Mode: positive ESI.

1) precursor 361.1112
361.1107: 100 = C13H22NaO10+ (precursor)
343.1007: 9 = C13H20NaO9+ (loss of H2O)
329.0843: 46 = C12H18NaO9+ (loss of CH4O)
299.0730: 3 = C11H16NaO8+ (loss of C2H6O2)
239.0536: 1
203.0527: 21 = C6H12NaO6+
199.0579: 2 = C7H12NaO5+
185.0419: 3 = C6H10NaO5+
181.0467: 5 = C7H10NaO4+
167.0317: 8 = C6H8NaO4+
ID: C13H22NaO10+; most likely C13H22O10 as [M+Na]+. No structure assigned. Elutes at 52 s.

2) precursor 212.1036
212.1034: 65 = C9H14N3O3+ (precursor)
195.0765: 100 = C9H11N2O3+ (loss of NH3)
184.1082: 7 = C8H14N3O2+ (loss of CO)
166.0977: 25 = C8H12N3O+ (loss of CH2O2)
153.0659: 11 = C7H9N2O2+ (loss of C2H5NO)
125.0710: 30 = C6H9N2O+ (loss of C3H5NO2)
ID: C9H14N3O3+; most likely C9H13N3O3 as [M+H]+. No structure assigned. Class: Carboxylic acids and derivatives. Elutes at 56 s.

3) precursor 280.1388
262.1282: 100 = C11H20NO6+ (loss of H2O)
244.1178: 58 = C11H18NO5+ (loss of 2 H2O)
234.1336: 14 = C10H20NO5+ (loss of CH2O2)
216.1231: 62 = C10H18NO4+ (loss of CH2O2 + H2O)
198.1123: 17 = C10H16NO3+ (loss of CH6O4)
130.0862: 13
118.0861: 29 = C5H12NO2+
114.0913: 8 = C6H12NO+
97.0284: 8 = C5H5O2+
84.0808: 7
ID: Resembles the [M+H]+ spectrum of a known compound (CC(C)CC(NC(C=O)C(O)C(O)C(O)CO)C(=O)O, m/z 294.1547); the precursor differs by -CH2. (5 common, 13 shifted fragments) Likely C11H21NO7, observed as [M+H]+. Suggests one CH2 fewer (demethylated form or lower homolog). The scaffold is a hypothesis. Elutes at 31 s.

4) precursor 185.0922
185.0922: 100 = C8H13N2O3+ (precursor)
167.0817: 11 = C8H11N2O2+ (loss of H2O)
157.0974: 30 = C7H13N2O2+ (loss of CO)
139.0867: 10 = C7H11N2O+ (loss of CH2O2)
137.0710: 6 = C7H9N2O+ (loss of CH4O2)
125.0710: 9 = C6H9N2O+ (loss of C2H4O2)
116.9720: 3
114.9564: 3
98.0601: 5 = C5H8NO+ (loss of C3H5NO2)
84.9599: 10
ID: Ion formula C8H13N2O3+; adduct and structure open. Elutes at 58 s.

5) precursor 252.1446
252.1445: 12 = C10H22NO6+ (precursor)
234.1336: 86 = C10H20NO5+ (loss of H2O)
188.1280: 100 = C9H18NO3+ (loss of CH2O2 + H2O)
174.1124: 25 = C8H16NO3+ (loss of C2H6O3)
144.1019: 84 = C7H14NO2+
132.1019: 31 = C6H14NO2+
128.1069: 22 = C7H14NO+
116.1069: 13 = C6H14NO+
88.0393: 57 = C3H6NO2+
86.0965: 21 = C5H12N+
ID: C10H22NO6+; most likely C10H21NO6 as [M+H]+. No structure assigned. Class: Carboxylic acids and derivatives. Elutes at 39 s.

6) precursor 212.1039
212.1035: 100 = C9H14N3O3+ (precursor)
195.0764: 69 = C9H11N2O3+ (loss of NH3)
194.0810: 3
184.1081: 14 = C8H14N3O2+ (loss of CO)
166.0976: 26 = C8H12N3O+ (loss of CH2O2)
153.0659: 8 = C7H9N2O2+ (loss of C2H5NO)
138.1025: 3
126.0550: 2
125.0710: 21 = C6H9N2O+ (loss of C3H5NO2)
87.0442: 3 = C4H7O2+
ID: C9H14N3O3+; most likely C9H13N3O3 as [M+H]+. No structure assigned. Class: Carboxylic acids and derivatives. Elutes at 46 s.

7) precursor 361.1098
361.1106: 100 = C13H22NaO10+ (precursor)
343.1000: 6 = C13H20NaO9+ (loss of H2O)
329.0842: 41 = C12H18NaO9+ (loss of CH4O)
299.0713: 3
203.0526: 26 = C6H12NaO6+
199.0579: 2 = C7H12NaO5+
185.0420: 3 = C6H10NaO5+
181.0471: 9 = C7H10NaO4+
167.0318: 6 = C6H8NaO4+
86.0966: 1
ID: C13H22NaO10+; most likely C13H22O10 as [M+Na]+. No structure assigned. Elutes at 46 s.

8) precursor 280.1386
262.1284: 100 = C11H20NO6+ (loss of H2O)
244.1179: 63 = C11H18NO5+ (loss of 2 H2O)
234.1336: 13 = C10H20NO5+ (loss of CH2O2)
216.1232: 60 = C10H18NO4+ (loss of CH2O2 + H2O)
198.1124: 17 = C10H16NO3+ (loss of CH6O4)
160.0970: 13 = C7H14NO3+
130.0862: 10
127.0390: 8 = C6H7O3+
118.0863: 39 = C5H12NO2+
114.0914: 16 = C6H12NO+
ID: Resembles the [M+H]+ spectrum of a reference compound (CC(C)CC(NC(C=O)C(O)C(O)C(O)CO)C(=O)O, m/z 294.1547); the precursor differs by -CH2. (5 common, 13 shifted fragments) Likely C11H21NO7, observed as [M+H]+. Suggests one CH2 fewer (demethylated form or lower homolog). The formula is firmer than the structure. Elutes at 42 s.

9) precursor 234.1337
234.1336: 22 = C10H20NO5+ (precursor)
198.1123: 7 = C10H16NO3+ (loss of 2 H2O)
188.1280: 100 = C9H18NO3+ (loss of CH2O2)
174.1124: 13
170.1176: 7 = C9H16NO2+ (loss of CH2O2 + H2O)
158.1176: 5
152.1070: 5 = C9H14NO+ (loss of CH6O4)
132.1018: 22 = C6H14NO2+
128.1069: 23
86.0965: 22 = C5H12N+
ID: Level 3: related to the [M+H]+ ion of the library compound, CC(C)CC(NCC(O)C(O)CO)C(=O)O, with -H2 (-2.0157 Da). (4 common, 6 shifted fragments) Formula C10H19NO5, [M+H]+. Treat the relationship as a lead only. Co-elutes with scan 5, which gives this ion as a fragment: possibly formed in the source. Elutes at 38 s.

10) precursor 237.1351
237.1353: 100 = C11H17N4O2+ (precursor)
220.1083: 6 = C11H14N3O2+ (loss of NH3)
209.1399: 15 = C10H17N4O+ (loss of CO)
166.0613: 21 = C7H8N3O2+ (loss of C4H9N)
164.1184: 17 = C9H14N3+ (loss of C2H3NO2)
160.0687: 2
146.0601: 24 = C9H8NO+ (loss of C2H9N3O)
138.0665: 2 = C6H8N3O+ (loss of C5H9NO)
110.0713: 41 = C5H8N3+
82.0527: 3
ID: Ion formula C11H17N4O2+; adduct and structure open. Class: Carboxylic acids and derivatives. Elutes at 48 s.

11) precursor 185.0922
185.0922: 100 = C8H13N2O3+ (precursor)
167.0816: 13 = C8H11N2O2+ (loss of H2O)
157.0973: 33 = C7H13N2O2+ (loss of CO)
149.0712: 4 = C8H9N2O+ (loss of 2 H2O)
139.0866: 10 = C7H11N2O+ (loss of CH2O2)
137.0710: 7 = C7H9N2O+ (loss of CH4O2)
125.0710: 9 = C6H9N2O+ (loss of C2H4O2)
114.9563: 2
98.0602: 4 = C5H8NO+ (loss of C3H5NO2)
84.9599: 6
ID: Ion formula C8H13N2O3+; adduct and structure open. Elutes at 53 s.

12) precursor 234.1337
234.1336: 23 = C10H20NO5+ (precursor)
216.1228: 4 = C10H18NO4+ (loss of H2O)
198.1123: 7 = C10H16NO3+ (loss of 2 H2O)
188.1280: 100 = C9H18NO3+ (loss of CH2O2)
174.1124: 11
170.1175: 6 = C9H16NO2+ (loss of CH2O2 + H2O)
158.1176: 5
132.1018: 19 = C6H14NO2+
128.1069: 20
86.0965: 20 = C5H12N+
ID: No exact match. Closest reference: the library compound, CC(C)CC(NCC(O)C(O)CO)C(=O)O ([M+H]+ 236.1492), shifted by -2.0157 (-H2). 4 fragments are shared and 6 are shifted. Formula C10H19NO5, [M+H]+. The link is tentative. Elutes at 32 s.

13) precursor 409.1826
391.1718: 16 = C16H27N2O9+ (loss of H2O)
373.1610: 45 = C16H25N2O8+ (loss of 2 H2O)
355.1523: 20 = C16H23N2O7+ (loss of 3 H2O)
337.1392: 9 = C16H21N2O6+ (loss of H8O4)
325.1395: 100 = C15H21N2O6+ (loss of CH8O4)
231.0840: 9 = C5H15N2O8+
230.1386: 16 = C11H20NO4+
212.1284: 13 = C11H18NO3+
164.1075: 31 = C10H14NO+
86.0966: 26 = C5H12N+
ID: C16H29N2O10+; most likely C16H28N2O10 as [M+H]+. No structure assigned. Class: Carboxylic acids and derivatives. Elutes at 57 s.
Possible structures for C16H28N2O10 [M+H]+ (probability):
  N-(1-deoxyfructos-1-yl)-isoleucyl-aspartate, CCC(C)C(NCC1(O)OCC(O)C(O)C1O)C(=O)NC(CC(=O)O)C(=O)O, p=24%
  CC(C)CC(NCC(=O)C(O)C(O)C(O)CO)C(=O)NC(CC(=O)O)C(=O)O (in silico), p=4%
  something else, p=72%

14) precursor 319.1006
319.1002: 100 = C11H20NaO9+ (precursor)
301.1410: 1
301.0892: 6 = C11H18NaO8+ (loss of H2O)
287.0741: 16 = C10H16NaO8+ (loss of CH4O)
203.0524: 21 = C6H12NaO6+
199.0578: 10 = C7H12NaO5+
168.0651: 2
139.0370: 2 = C5H8NaO3+
130.0496: 2
94.0949: 1
ID: C11H20NaO9+; most likely C11H20O9 as [M+Na]+. No structure assigned. Elutes at 57 s.

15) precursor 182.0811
182.0808: 10 = C9H12NO3+ (precursor)
165.0546: 45 = C9H9O3+ (loss of NH3)
147.0439: 21 = C9H7O2+ (loss of H2O + NH3)
136.0756: 100 = C8H10NO+ (loss of CH2O2)
123.0439: 37 = C7H7O2+ (loss of C2H5NO)
119.0491: 22 = C8H7O+ (loss of CH5NO2)
96.0443: 6
95.0491: 3 = C6H7O+ (loss of C3H5NO2)
91.0542: 8 = C7H7+ (loss of C2H5NO3)
87.0441: 5
ID: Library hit: Tyrosine; C9H11NO3; [M+H]+; NC(Cc1ccc(O)cc1)C(=O)O. (Carboxylic acids and derivatives). Elutes at 44 s.

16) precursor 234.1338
234.1338: 25 = C10H20NO5+ (precursor)
198.1126: 8 = C10H16NO3+ (loss of 2 H2O)
188.1282: 100 = C9H18NO3+ (loss of CH2O2)
174.1126: 13
170.1178: 7 = C9H16NO2+ (loss of CH2O2 + H2O)
144.1019: 5 = C7H14NO2+ (loss of C3H6O3)
132.1020: 23 = C6H14NO2+
128.1071: 23
88.0395: 7 = C3H6NO2+
86.0966: 20 = C5H12N+
ID: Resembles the [M+H]+ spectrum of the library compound (CC(C)CC(NCC(O)C(O)CO)C(=O)O, m/z 236.1492); the precursor differs by -H2. (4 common, 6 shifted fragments) Likely C10H19NO5, observed as [M+H]+. The formula is firmer than the structure. Elutes at 55 s.

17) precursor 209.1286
209.1287: 100 = C11H17N2O2+ (precursor)
181.1338: 2
125.0709: 8 = C6H9N2O+ (loss of C5H8O)
123.0918: 84 = C7H11N2+ (loss of C4H6O2)
87.0442: 83 = C4H7O2+
84.0811: 3
ID: Ion formula C11H17N2O2+; adduct and structure open. Elutes at 58 s.
Possible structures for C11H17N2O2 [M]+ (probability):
  CC(=O)OCC[n+]1ccc(N(C)C)cc1 (in silico), p=13%
  CN(C)c1cc[n+](CCCC(=O)O)cc1 (in silico), p=3%
  something else, p=84%

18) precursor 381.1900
363.1760: 11 = C15H27N2O8+ (loss of H2O)
345.1657: 37 = C15H25N2O7+ (loss of 2 H2O)
327.1547: 16 = C15H23N2O6+ (loss of 3 H2O)
297.1441: 100 = C14H21N2O5+ (loss of CH8O4)
279.1338: 7 = C14H19N2O4+
219.1341: 8 = C9H19N2O4+
216.1233: 13 = C10H18NO4+
198.0760: 9 = C9H12NO4+
150.0914: 22 = C9H12NO+
86.0966: 6 = C5H12N+
ID: C15H29N2O9+; most likely C15H28N2O9 as [M+H]+. No structure assigned. Class: Carboxylic acids and derivatives. Elutes at 38 s.

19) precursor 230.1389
230.1388: 100 = C11H20NO4+ (precursor)
212.1282: 15 = C11H18NO3+ (loss of H2O)
212.0916: 7
194.0811: 11
184.1082: 8
170.1176: 7 = C9H16NO2+ (loss of C2H4O2)
98.0965: 15 = C6H12N+
98.0602: 8 = C5H8NO+
86.0965: 14 = C5H12N+
86.0602: 8 = C4H8NO+
ID: Ion formula C11H20NO4+; adduct and structure open. Another ion of the same compound would help confirm this. Elutes at 47 s.

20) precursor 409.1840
391.1709: 12 = C16H27N2O9+ (loss of H2O)
373.1607: 44 = C16H25N2O8+ (loss of 2 H2O)
355.1499: 15 = C16H23N2O7+ (loss of 3 H2O)
325.1390: 100 = C15H21N2O6+ (loss of CH8O4)
247.1288: 10 = C10H19N2O5+
230.1386: 14 = C11H20NO4+
212.0549: 6 = C9H10NO5+
164.1072: 22 = C10H14NO+
150.0913: 15 = C9H12NO+
86.0967: 18 = C5H12N+
ID: C16H29N2O10+; most likely C16H28N2O10 as [M+H]+. No structure assigned. Class: Carboxylic acids and derivatives. Elutes at 51 s.
Possible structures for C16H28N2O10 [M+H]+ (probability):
  N-(1-deoxyfructos-1-yl)-isoleucyl-aspartate, CCC(C)C(NCC1(O)OCC(O)C(O)C1O)C(=O)NC(CC(=O)O)C(=O)O, p=24%
  CC(C)CC(NCC(=O)C(O)C(O)C(O)CO)C(=O)NC(CC(=O)O)C(=O)O (in silico), p=4%
  something else, p=72%

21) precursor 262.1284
262.1283: 90 = C11H20NO6+ (precursor)
244.1178: 89 = C11H18NO5+ (loss of H2O)
234.1336: 14 = C10H20NO5+ (loss of CO)
216.1232: 100 = C10H18NO4+ (loss of CH2O2)
198.1124: 33 = C10H16NO3+ (loss of CH2O2 + H2O)
130.0862: 20 = C6H12NO2+
127.0389: 13 = C6H7O3+
118.0862: 32 = C5H12NO2+
97.0284: 16 = C5H5O2+
84.0809: 17 = C5H10N+
ID: Ion formula C11H20NO6+; adduct and structure open. Class: Carboxylic acids and derivatives. Elutes at 31 s.

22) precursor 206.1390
188.1282: 63 = C9H18NO3+ (loss of H2O)
174.1126: 34 = C8H16NO3+ (loss of CH4O)
160.1334: 35 = C8H18NO2+ (loss of CH2O2)
142.1228: 100 = C8H16NO+ (loss of CH2O2 + H2O)
128.1070: 98 = C7H14NO+ (loss of C2H6O3)
110.0965: 19 = C7H12N+ (loss of C2H8O4)
108.0808: 3
100.1121: 7 = C6H14N+
93.0700: 4
86.0966: 26 = C5H12N+
ID: C9H20NO4+; most likely C9H19NO4 as [M+H]+. No structure assigned. Class: Carboxylic acids and derivatives. Elutes at 59 s.
Possible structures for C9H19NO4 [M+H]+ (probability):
  CC(C)CC(NC(C)C(O)O)C(=O)O, p=24%
  something else, p=76%

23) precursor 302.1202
302.1200: 72 = C11H21NNaO7+ (precursor)
284.1105: 6 = C11H19NNaO6+ (loss of H2O)
266.0994: 6
258.1317: 4 = C10H21NNaO5+ (loss of CO2)
222.1101: 4 = C10H17NNaO3+ (loss of CH4O4)
202.0691: 2
182.0788: 100 = C7H13NNaO3+
143.0315: 55 = C4H8NaO4+
140.0692: 6 = C5H11NNaO2+
118.0861: 4
ID: C11H21NNaO7+; most likely C11H21NO7 as [M+Na]+. No structure assigned. Elutes at 38 s.
Possible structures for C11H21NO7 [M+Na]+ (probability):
  CC(C)C(NC(C=O)C(O)C(O)C(O)CO)C(=O)O, p=13%
  N-(1-deoxy-fructopyranos-1-yl)-valine betaine, CC(C)C(NCC1(O)OCC(O)C(O)C1O)C(=O)O, p=5%
  something else, p=82%

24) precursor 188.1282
188.1281: 11 = C9H18NO3+ (precursor)
160.1333: 8 = C8H18NO2+ (loss of CO)
142.1227: 100 = C8H16NO+ (loss of CH2O2)
128.1070: 4
110.0965: 10 = C7H12N+ (loss of C2H6O3)
86.0966: 13 = C5H12N+
86.0602: 7 = C4H8NO+
ID: Ion formula C9H18NO3+; adduct and structure open. Class: Carboxylic acids and derivatives. Possibly formed in the source. Elutes at 58 s.

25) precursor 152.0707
152.0708: 100 = C8H10NO2+ (precursor)
134.0601: 99 = C8H8NO+ (loss of H2O)
124.0759: 3
122.0599: 5 = C7H8NO+ (loss of CH2O)
121.0647: 4
109.0522: 10 = C6H7NO+•
108.0445: 21 = C6H6NO+ (loss of C2H4O)
106.0652: 5 = C7H8N+ (loss of CH2O2)
ID: C8H10NO2+; most likely C8H9NO2 as [M+H]+. No structure assigned. Elutes at 59 s.

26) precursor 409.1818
391.1711: 10 = C16H27N2O9+ (loss of H2O)
373.1607: 40 = C16H25N2O8+ (loss of 2 H2O)
355.1503: 19 = C16H23N2O7+ (loss of 3 H2O)
325.1392: 100 = C15H21N2O6+ (loss of CH8O4)
247.1273: 10 = C10H19N2O5+
230.1388: 9 = C11H20NO4+
226.0723: 7
164.1072: 14 = C10H14NO+
150.0915: 17 = C9H12NO+
86.0966: 12 = C5H12N+
ID: C16H29N2O10+; most likely C16H28N2O10 as [M+H]+. No structure assigned. Class: Carboxylic acids and derivatives. Elutes at 47 s.
Possible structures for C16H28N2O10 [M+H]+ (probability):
  N-(1-deoxyfructos-1-yl)-isoleucyl-aspartate, CCC(C)C(NCC1(O)OCC(O)C(O)C1O)C(=O)NC(CC(=O)O)C(=O)O, p=24%
  CC(C)CC(NCC(=O)C(O)C(O)C(O)CO)C(=O)NC(CC(=O)O)C(=O)O (in silico), p=4%
  something else, p=72%

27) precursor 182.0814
182.0812: 12 = C9H12NO3+ (precursor)
165.0549: 43 = C9H9O3+ (loss of NH3)
164.0706: 4
147.0442: 18 = C9H7O2+ (loss of H2O + NH3)
136.0758: 100 = C8H10NO+ (loss of CH2O2)
123.0442: 35 = C7H7O2+ (loss of C2H5NO)
119.0493: 20 = C8H7O+ (loss of CH5NO2)
96.0446: 4
95.0492: 3 = C6H7O+ (loss of C3H5NO2)
91.0543: 8 = C7H7+ (loss of C2H5NO3)
ID: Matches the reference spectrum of Tyrosine. Formula C9H11NO3, ion [M+H]+, structure NC(Cc1ccc(O)cc1)C(=O)O. Belongs to Organic acids and derivatives > Carboxylic acids and derivatives. Elutes at 56 s.

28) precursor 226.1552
226.1552: 58 = C11H20N3O2+ (precursor)
209.1286: 100 = C11H17N2O2+ (loss of NH3)
181.1335: 5 = C10H17N2O+ (loss of CH3NO)
151.0754: 2
125.0710: 16 = C6H9N2O+
84.0809: 7 = C5H10N+
ID: C11H20N3O2+; most likely C11H19N3O2 as [M+H]+. No structure assigned. Class: Carboxylic acids and derivatives. Elutes at 60 s.
Possible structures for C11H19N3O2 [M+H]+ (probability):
  NCCCCC1NC(=O)C2CCCN2C1=O, p=40%
  something else, p=60%

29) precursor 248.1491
248.1510: 6 = C11H22NO5+ (precursor)
230.1389: 100 = C11H20NO4+ (loss of H2O)
230.1016: 4
212.1282: 4
184.1324: 5 = C10H18NO2+ (loss of CH2O2 + H2O)
184.0604: 3
174.1121: 5 = C8H16NO3+ (loss of C3H6O2)
128.1071: 4 = C7H14NO+
98.0965: 11 = C6H12N+
86.0966: 19 = C5H12N+
ID: C11H22NO5+; most likely C11H21NO5 as [M+H]+. No structure assigned. Elutes at 47 s.
Possible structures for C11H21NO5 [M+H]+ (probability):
  OCC1OC(O)(CN2CCCCC2)C(O)C1O, p=12%
  2-(hydroxymethyl)-6-piperidin-1-yloxane-3,4,5-triol, OCC1OC(N2CCCCC2)C(O)C(O)C1O, p=5%
  something else, p=83%

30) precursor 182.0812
182.0809: 8 = C9H12NO3+ (precursor)
165.0546: 45 = C9H9O3+ (loss of NH3)
147.0440: 19 = C9H7O2+ (loss of H2O + NH3)
136.0757: 100 = C8H10NO+ (loss of CH2O2)
123.0440: 36 = C7H7O2+ (loss of C2H5NO)
119.0491: 21 = C8H7O+ (loss of CH5NO2)
95.0491: 3 = C6H7O+ (loss of C3H5NO2)
91.0542: 9 = C7H7+ (loss of C2H5NO3)
ID: [M+H]+, C9H11NO3, NC(Cc1ccc(O)cc1)C(=O)O, Tyrosine [level 2]. (Carboxylic acids and derivatives). Elutes at 49 s.

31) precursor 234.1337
234.1336: 23 = C10H20NO5+ (precursor)
198.1123: 7 = C10H16NO3+ (loss of 2 H2O)
188.1280: 100 = C9H18NO3+ (loss of CH2O2)
174.1125: 13
170.1175: 6 = C9H16NO2+ (loss of CH2O2 + H2O)
152.1069: 5 = C9H14NO+ (loss of CH6O4)
132.1019: 22 = C6H14NO2+
128.1069: 23
88.0393: 4 = C3H6NO2+
86.0965: 20 = C5H12N+
ID: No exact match. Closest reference: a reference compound, CC(C)CC(NCC(O)C(O)CO)C(=O)O ([M+H]+ 236.1492), shifted by -2.0157 (-H2). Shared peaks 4, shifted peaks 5. Ion C10H20NO5+, neutral C10H19NO5. Treat the relationship as a lead only. Elutes at 43 s.

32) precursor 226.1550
226.1553: 55 = C11H20N3O2+ (precursor)
209.1286: 100 = C11H17N2O2+ (loss of NH3)
181.1336: 6 = C10H17N2O+ (loss of CH3NO)
163.0602: 6
151.0755: 3
145.0496: 4
127.0390: 3
125.0710: 16 = C6H9N2O+
85.0285: 4 = C4H5O2+
84.0810: 7 = C5H10N+
ID: C11H20N3O2+; most likely C11H19N3O2 as [M+H]+. No structure assigned. Class: Carboxylic acids and derivatives. Elutes at 55 s.
Possible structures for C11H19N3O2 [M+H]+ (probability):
  NCCCCC1NC(=O)C2CCCN2C1=O, p=40%
  something else, p=60%

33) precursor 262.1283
262.1281: 77 = C11H20NO6+ (precursor)
244.1177: 74 = C11H18NO5+ (loss of H2O)
244.0816: 21
216.1232: 100 = C10H18NO4+ (loss of CH2O2)
198.1125: 35 = C10H16NO3+ (loss of CH2O2 + H2O)
130.0864: 14 = C6H12NO2+
130.0500: 25 = C5H8NO3+
118.0861: 25 = C5H12NO2+
97.0281: 14 = C5H5O2+
84.0808: 13 = C5H10N+
ID: Ion formula C11H20NO6+; adduct and structure open. Class: Carboxylic acids and derivatives. Elutes at 43 s.

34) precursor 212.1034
212.1032: 91 = C9H14N3O3+ (precursor)
195.0764: 100 = C9H11N2O3+ (loss of NH3)
184.1081: 9 = C8H14N3O2+ (loss of CO)
166.0976: 34 = C8H12N3O+ (loss of CH2O2)
153.0660: 10 = C7H9N2O2+ (loss of C2H5NO)
138.1025: 3
125.0710: 27 = C6H9N2O+ (loss of C3H5NO2)
ID: C9H14N3O3+; most likely C9H13N3O3 as [M+H]+. No structure assigned. Class: Carboxylic acids and derivatives. Elutes at 62 s.

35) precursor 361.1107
361.1107: 100 = C13H22NaO10+ (precursor)
343.0997: 9 = C13H20NaO9+ (loss of H2O)
329.1231: 1
329.0844: 40 = C12H18NaO9+ (loss of CH4O)
299.0724: 1
203.0529: 20 = C6H12NaO6+
199.0577: 3 = C7H12NaO5+
185.0430: 1
181.0465: 5 = C7H10NaO4+
167.0316: 4 = C6H8NaO4+
ID: C13H22NaO10+; most likely C13H22O10 as [M+Na]+. No structure assigned. Elutes at 58 s.

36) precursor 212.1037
212.1035: 79 = C9H14N3O3+ (precursor)
195.0764: 100 = C9H11N2O3+ (loss of NH3)
184.1081: 8 = C8H14N3O2+ (loss of CO)
166.0976: 28 = C8H12N3O+ (loss of CH2O2)
153.0659: 11 = C7H9N2O2+ (loss of C2H5NO)
138.1026: 2
125.0710: 32 = C6H9N2O+ (loss of C3H5NO2)
ID: C9H14N3O3+; most likely C9H13N3O3 as [M+H]+. No structure assigned. Class: Carboxylic acids and derivatives. Elutes at 51 s.

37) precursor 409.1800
391.1719: 14 = C16H27N2O9+ (loss of H2O)
373.1608: 51 = C16H25N2O8+ (loss of 2 H2O)
355.1501: 21 = C16H23N2O7+ (loss of 3 H2O)
325.1390: 100 = C15H21N2O6+ (loss of CH8O4)
247.1294: 13 = C10H19N2O5+
231.0844: 10
230.1390: 26 = C11H20NO4+
212.0551: 11 = C9H10NO5+
164.1073: 34 = C10H14NO+
86.0966: 32 = C5H12N+
ID: C16H29N2O10+; most likely C16H28N2O10 as [M+H]+. No structure assigned. Class: Carboxylic acids and derivatives. Elutes at 62 s.
Possible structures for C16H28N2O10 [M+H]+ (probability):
  N-(1-deoxyfructos-1-yl)-isoleucyl-aspartate, CCC(C)C(NCC1(O)OCC(O)C(O)C1O)C(=O)NC(CC(=O)O)C(=O)O, p=24%
  CC(C)CC(NCC(=O)C(O)C(O)C(O)CO)C(=O)NC(CC(=O)O)C(=O)O (in silico), p=4%
  something else, p=72%

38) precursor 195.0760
195.0764: 49 = C9H11N2O3+ (precursor)
171.0766: 3
153.0659: 20 = C7H9N2O2+ (loss of C2H2O)
138.0663: 9
125.0711: 100 = C6H9N2O+ (loss of C3H2O2)
ID: Ion formula C9H11N2O3+; adduct and structure open. Elutes at 60 s.

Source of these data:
Mass spectrometer: Q-Exactive
Preparation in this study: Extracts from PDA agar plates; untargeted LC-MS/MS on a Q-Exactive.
Medium: PDA agar
Run type: medium control
Data set: Fusarium - Serratia Interaction
Tags: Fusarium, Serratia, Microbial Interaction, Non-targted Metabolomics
